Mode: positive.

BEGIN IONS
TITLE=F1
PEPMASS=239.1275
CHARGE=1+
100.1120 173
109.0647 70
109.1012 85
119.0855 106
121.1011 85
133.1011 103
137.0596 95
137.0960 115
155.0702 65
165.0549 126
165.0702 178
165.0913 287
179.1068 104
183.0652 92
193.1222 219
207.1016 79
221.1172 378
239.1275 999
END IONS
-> Composition C13H19O4+; not identified further. Estimated probability 0.96. RT = 337 s.
Peak assignments: m/z 109.0647 C7H9O+ loss of C6H10O3; m/z 109.1012 C8H13+ loss of C5H6O4; m/z 119.0855 C9H11+ loss of C4H8O4; m/z 121.1011 C9H13+ loss of C4H6O4; m/z 133.1011 C10H13+ loss of C3H6O4; m/z 137.0596 C8H9O2+ loss of C5H10O2; m/z 137.0960 C9H13O+ loss of C4H6O3; m/z 155.0702 C8H11O3+ loss of C5H8O; m/z 165.0549 C9H9O3+ loss of C4H10O; m/z 165.0913 C10H13O2+ loss of C3H6O2; m/z 179.1068 C11H15O2+ loss of C2H4O2; m/z 183.0652 C9H11O4+ loss of C4H8; m/z 193.1222 C12H17O2+ loss of CH2O2; m/z 207.1016 C12H15O3+ loss of CH4O; m/z 221.1172 C13H17O3+ loss of H2O; m/z 239.1275 C13H19O4+ (precursor)

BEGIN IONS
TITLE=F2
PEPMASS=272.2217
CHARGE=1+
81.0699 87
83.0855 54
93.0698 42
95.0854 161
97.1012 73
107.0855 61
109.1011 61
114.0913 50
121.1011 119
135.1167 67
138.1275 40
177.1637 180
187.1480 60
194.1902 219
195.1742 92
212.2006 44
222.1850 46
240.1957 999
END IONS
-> Composition C15H30NO3+; not identified further. Estimated probability 1.00. RT = 338 s.
Peak assignments: m/z 81.0699 C6H9+ loss of C9H21NO3; m/z 83.0855 C6H11+ loss of C9H19NO3; m/z 93.0698 C7H9+ loss of C8H21NO3; m/z 95.0854 C7H11+ loss of C8H19NO3; m/z 97.1012 C7H13+ loss of C8H17NO3; m/z 107.0855 C8H11+ loss of C7H19NO3; m/z 109.1011 C8H13+ loss of C7H17NO3; m/z 114.0913 C6H12NO+ loss of C9H18O2; m/z 121.1011 C9H13+ loss of C6H17NO3; m/z 135.1167 C10H15+ loss of C5H15NO3; m/z 138.1275 C9H16N+ loss of C6H14O3; m/z 177.1637 C13H21+ loss of C2H9NO3; m/z 187.1480 C14H19+ loss of CH11NO3; m/z 194.1902 C13H24N+ loss of C2H6O3; m/z 195.1742 C13H23O+ loss of C2H7NO2; m/z 212.2006 C13H26NO+ loss of C2H4O2; m/z 222.1850 C14H24NO+ loss of CH6O2; m/z 240.1957 C14H26NO2+ loss of CH4O

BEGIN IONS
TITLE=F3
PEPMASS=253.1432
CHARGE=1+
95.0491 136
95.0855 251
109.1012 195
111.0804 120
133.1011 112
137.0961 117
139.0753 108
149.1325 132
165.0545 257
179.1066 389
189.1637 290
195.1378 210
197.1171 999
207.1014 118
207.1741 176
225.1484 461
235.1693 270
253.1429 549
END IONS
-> Composition C14H21O4+; not identified further. Estimated probability 0.93. RT = 337 s.
Peak assignments: m/z 95.0491 C6H7O+ loss of C8H14O3; m/z 95.0855 C7H11+ loss of C7H10O4; m/z 109.1012 C8H13+ loss of C6H8O4; m/z 111.0804 C7H11O+ loss of C7H10O3; m/z 133.1011 C10H13+ loss of C4H8O4; m/z 137.0961 C9H13O+ loss of C5H8O3; m/z 139.0753 C8H11O2+ loss of C6H10O2; m/z 149.1325 C11H17+ loss of C3H4O4; m/z 165.0545 C9H9O3+ loss of C5H12O; m/z 179.1066 C11H15O2+ loss of C3H6O2; m/z 195.1378 C12H19O2+ loss of C2H2O2; m/z 197.1171 C11H17O3+ loss of C3H4O; m/z 207.1014 C12H15O3+ loss of C2H6O; m/z 225.1484 C13H21O3+ loss of CO; m/z 253.1429 C14H21O4+ (precursor)

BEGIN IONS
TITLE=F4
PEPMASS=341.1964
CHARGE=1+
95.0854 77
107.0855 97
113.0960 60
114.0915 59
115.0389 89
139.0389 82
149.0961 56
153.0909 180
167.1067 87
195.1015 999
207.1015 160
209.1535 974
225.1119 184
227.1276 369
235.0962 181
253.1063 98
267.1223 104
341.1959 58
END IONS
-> Composition C18H29O6+; not identified further. Estimated probability 0.99. RT = 337 s.
Peak assignments: m/z 95.0854 C7H11+; m/z 107.0855 C8H11+; m/z 113.0960 C7H13O+; m/z 115.0389 C5H7O3+; m/z 139.0389 C7H7O3+; m/z 149.0961 C10H13O+ loss of C8H16O5; m/z 153.0909 C9H13O2+ loss of C9H16O4; m/z 167.1067 C10H15O2+ loss of C8H14O4; m/z 195.1015 C11H15O3+ loss of C7H14O3; m/z 207.1015 C12H15O3+ loss of C6H14O3; m/z 209.1535 C13H21O2+ loss of C5H8O4; m/z 225.1119 C12H17O4+ loss of C6H12O2; m/z 227.1276 C12H19O4+ loss of C6H10O2; m/z 253.1063 C13H17O5+ loss of C5H12O; m/z 267.1223 C14H19O5+ loss of C4H10O; m/z 341.1959 C18H29O6+ (precursor)

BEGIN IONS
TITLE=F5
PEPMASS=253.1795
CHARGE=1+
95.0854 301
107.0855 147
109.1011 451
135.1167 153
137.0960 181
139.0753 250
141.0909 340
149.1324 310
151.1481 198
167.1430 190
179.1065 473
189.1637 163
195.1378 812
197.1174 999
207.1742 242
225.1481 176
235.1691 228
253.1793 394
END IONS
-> C15H25O3+; most likely C15H24O3 as [M+H]+. No structure assigned. Estimated probability 0.83. RT = 338 s.
Peak assignments: m/z 95.0854 C7H11+ loss of C8H14O3; m/z 107.0855 C8H11+ loss of C7H14O3; m/z 109.1011 C8H13+ loss of C7H12O3; m/z 135.1167 C10H15+ loss of C5H10O3; m/z 137.0960 C9H13O+ loss of C6H12O2; m/z 139.0753 C8H11O2+ loss of C7H14O; m/z 141.0909 C8H13O2+ loss of C7H12O; m/z 149.1324 C11H17+ loss of C4H8O3; m/z 151.1481 C11H19+ loss of C4H6O3; m/z 167.1430 C11H19O+ loss of C4H6O2; m/z 179.1065 C11H15O2+ loss of C4H10O; m/z 189.1637 C14H21+ loss of CH2O2 + H2O; m/z 195.1378 C12H19O2+ loss of C3H6O; m/z 197.1174 C11H17O3+ loss of C4H8; m/z 207.1742 C14H23O+ loss of CH2O2; m/z 225.1481 C13H21O3+ loss of C2H4; m/z 235.1691 C15H23O2+ loss of H2O; m/z 253.1793 C15H25O3+ (precursor)

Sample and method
Source given for the study: environmental samples
Mass spectrometer: Q Exactive
Method: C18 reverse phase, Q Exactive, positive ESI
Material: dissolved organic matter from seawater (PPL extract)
Extract: solid phase extraction (PPL), methanol
Study: Lab ETNP 2017 and 2018
